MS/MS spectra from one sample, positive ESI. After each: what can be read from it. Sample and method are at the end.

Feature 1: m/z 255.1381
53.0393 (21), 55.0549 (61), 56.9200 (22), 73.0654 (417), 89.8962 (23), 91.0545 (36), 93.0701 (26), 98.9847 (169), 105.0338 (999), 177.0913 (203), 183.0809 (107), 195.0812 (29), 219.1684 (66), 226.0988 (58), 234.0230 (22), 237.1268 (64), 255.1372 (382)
The ion is C17H19O2+. Class: Benzene and substituted derivatives. Estimated probability 0.99. RT 8.8 min.
Peaks:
- 55.0549 C4H7+
- 73.0654 C4H9O+
- 105.0338 C7H5O+
- 177.0913 C11H13O2+ (C6H6 lost)
- 183.0809 C13H11O+ (C4H8O lost)
- 255.1372 C17H19O2+ (precursor)

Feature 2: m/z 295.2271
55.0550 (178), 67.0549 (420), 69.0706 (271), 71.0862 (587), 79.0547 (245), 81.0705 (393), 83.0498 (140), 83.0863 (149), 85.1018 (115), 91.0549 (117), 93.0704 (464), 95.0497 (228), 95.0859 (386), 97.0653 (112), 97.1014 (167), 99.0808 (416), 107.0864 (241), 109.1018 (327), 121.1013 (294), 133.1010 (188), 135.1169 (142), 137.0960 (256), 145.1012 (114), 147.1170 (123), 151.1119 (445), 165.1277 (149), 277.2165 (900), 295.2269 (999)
Likely formula C18H30O3 ([M+H]+, ion C18H31O3+). Estimated probability 0.98. RT 8.4 min.
Peaks:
- 55.0550 C4H7+
- 67.0549 C5H7+
- 69.0706 C5H9+
- 71.0862 C5H11+
- 79.0547 C6H7+
- 81.0705 C6H9+
- 83.0498 C5H7O+
- 83.0863 C6H11+
- 85.1018 C6H13+
- 91.0549 C7H7+
- 93.0704 C7H9+
- 95.0497 C6H7O+
- 95.0859 C7H11+
- 97.0653 C6H9O+
- 97.1014 C7H13+
- 99.0808 C6H11O+
- 107.0864 C8H11+
- 109.1018 C8H13+
- 121.1013 C9H13+
- 133.1010 C10H13+
- 135.1169 C10H15+
- 137.0960 C9H13O+
- 145.1012 C11H13+
- 147.1170 C11H15+
- 151.1119 C10H15O+
- 165.1277 C11H17O+
- 277.2165 C18H29O2+ (H2O lost)
- 295.2269 C18H31O3+ (precursor)

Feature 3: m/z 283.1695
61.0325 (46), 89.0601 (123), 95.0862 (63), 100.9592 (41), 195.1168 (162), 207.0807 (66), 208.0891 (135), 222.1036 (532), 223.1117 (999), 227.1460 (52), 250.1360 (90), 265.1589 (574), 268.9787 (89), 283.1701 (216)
The ion is C19H23O2+. Estimated probability 1.00. RT 8.9 min.
Peaks:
- 95.0862 C7H11+
- 195.1168 C15H15+ (C4H8O2 lost)
- 208.0891 C15H12O+•
- 222.1036 C16H14O+•
- 223.1117 C16H15O+ (C3H8O lost)
- 265.1589 C19H21O+ (H2O lost)
- 283.1701 C19H23O2+ (precursor)

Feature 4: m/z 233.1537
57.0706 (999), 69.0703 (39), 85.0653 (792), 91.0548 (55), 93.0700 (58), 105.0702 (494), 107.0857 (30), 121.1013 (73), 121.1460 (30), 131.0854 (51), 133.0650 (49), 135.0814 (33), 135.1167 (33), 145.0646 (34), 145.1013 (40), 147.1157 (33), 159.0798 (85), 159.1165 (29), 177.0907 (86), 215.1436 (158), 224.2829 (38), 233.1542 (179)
The ion is C15H21O2+. Estimated probability 0.99. RT 8.2 min.
Possible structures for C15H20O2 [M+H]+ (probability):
- 7-methyl-3-phenyloctane-2,5-dione, CC(=O)C(CC(=O)CC(C)C)c1ccccc1 0.05
- CC(=CC(=O)CC(C)C)C1C=CC(C=O)=CC1 (in silico) 0.04
- CC(C)CC(=O)C1C(c2ccoc2)=CCC1C 0.04
- something else 0.87
Peaks:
- 57.0706 C4H9+
- 85.0653 C5H9O+
- 91.0548 C7H7+
- 93.0700 C7H9+
- 105.0702 C8H9+
- 121.1013 C9H13+
- 131.0854 C10H11+
- 133.0650 C9H9O+
- 177.0907 C11H13O2+ (C4H8 lost)
- 215.1436 C15H19O+ (H2O lost)
- 233.1542 C15H21O2+ (precursor)

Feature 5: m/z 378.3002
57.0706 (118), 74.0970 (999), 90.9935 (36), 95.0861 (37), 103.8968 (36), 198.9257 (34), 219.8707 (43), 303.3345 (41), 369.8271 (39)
The ion is C23H40NO3+. Estimated probability 0.98. RT 9.1 min.
Peaks:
- 57.0706 C4H9+
- 74.0970 C4H12N+

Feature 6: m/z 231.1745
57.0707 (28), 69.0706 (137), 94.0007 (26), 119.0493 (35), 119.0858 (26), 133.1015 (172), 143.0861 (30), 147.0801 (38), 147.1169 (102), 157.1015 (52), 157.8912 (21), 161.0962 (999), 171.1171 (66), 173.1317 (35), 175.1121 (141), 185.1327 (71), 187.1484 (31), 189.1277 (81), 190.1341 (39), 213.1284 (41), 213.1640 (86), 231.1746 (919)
The ion is C16H23O+. Estimated probability 0.99. RT 8.4 min.
Peaks:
- 69.0706 C5H9+
- 133.1015 C10H13+ (C6H10O lost)
- 147.1169 C11H15+ (C5H8O lost)
- 157.1015 C12H13+ (C4H10O lost)
- 161.0962 C11H13O+ (C5H10 lost)
- 171.1171 C13H15+ (C3H8O lost)
- 175.1121 C12H15O+ (C4H8 lost)
- 185.1327 C14H17+ (C2H6O lost)
- 189.1277 C13H17O+ (C3H6 lost)
- 213.1640 C16H21+ (H2O lost)
- 231.1746 C16H23O+ (precursor)

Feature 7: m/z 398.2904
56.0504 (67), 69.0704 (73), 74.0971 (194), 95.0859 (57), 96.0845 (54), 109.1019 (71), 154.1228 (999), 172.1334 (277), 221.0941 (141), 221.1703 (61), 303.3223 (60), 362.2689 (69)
Likely formula C22H39NO5 ([M+H]+, ion C22H40NO5+). Class: Fatty Acyls. Estimated probability 0.93. RT 9.0 min.
Possible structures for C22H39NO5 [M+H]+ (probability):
- O=C(O)CCCCCCCCCCCC(=O)NCC1(CC(=O)O)CCCCC1 (in silico) 0.10
- something else 0.90
Peaks:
- 56.0504 C3H6N+
- 69.0704 C5H9+
- 74.0971 C4H12N+
- 95.0859 C7H11+
- 109.1019 C8H13+
- 154.1228 C9H16NO+
- 172.1334 C9H18NO2+
- 362.2689 C22H36NO3+ (2 H2O lost)

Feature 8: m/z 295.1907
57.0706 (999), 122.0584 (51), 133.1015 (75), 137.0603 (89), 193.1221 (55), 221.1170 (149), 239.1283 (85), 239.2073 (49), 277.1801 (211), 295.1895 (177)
Likely formula C17H26O4 ([M+H]+, ion C17H27O4+). Estimated probability 0.93. RT 8.5 min.
Peaks:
- 57.0706 C4H9+
- 133.1015 C10H13+
- 137.0603 C8H9O2+
- 193.1221 C12H17O2+
- 221.1170 C13H17O3+ (C4H10O lost)
- 239.1283 C13H19O4+ (C4H8 lost)
- 277.1801 C17H25O3+ (H2O lost)
- 295.1895 C17H27O4+ (precursor)

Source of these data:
MS platform: Q Exactive HF
Study design: Non-targeted LC-MS/MS of dissolved organic matter from kelp forest seawater (solid phase extracts) and of algal extracts from two sites. Water was sampled at benthos and mid-water positions along a series of numbered positions.
This injection: run type: blank
Data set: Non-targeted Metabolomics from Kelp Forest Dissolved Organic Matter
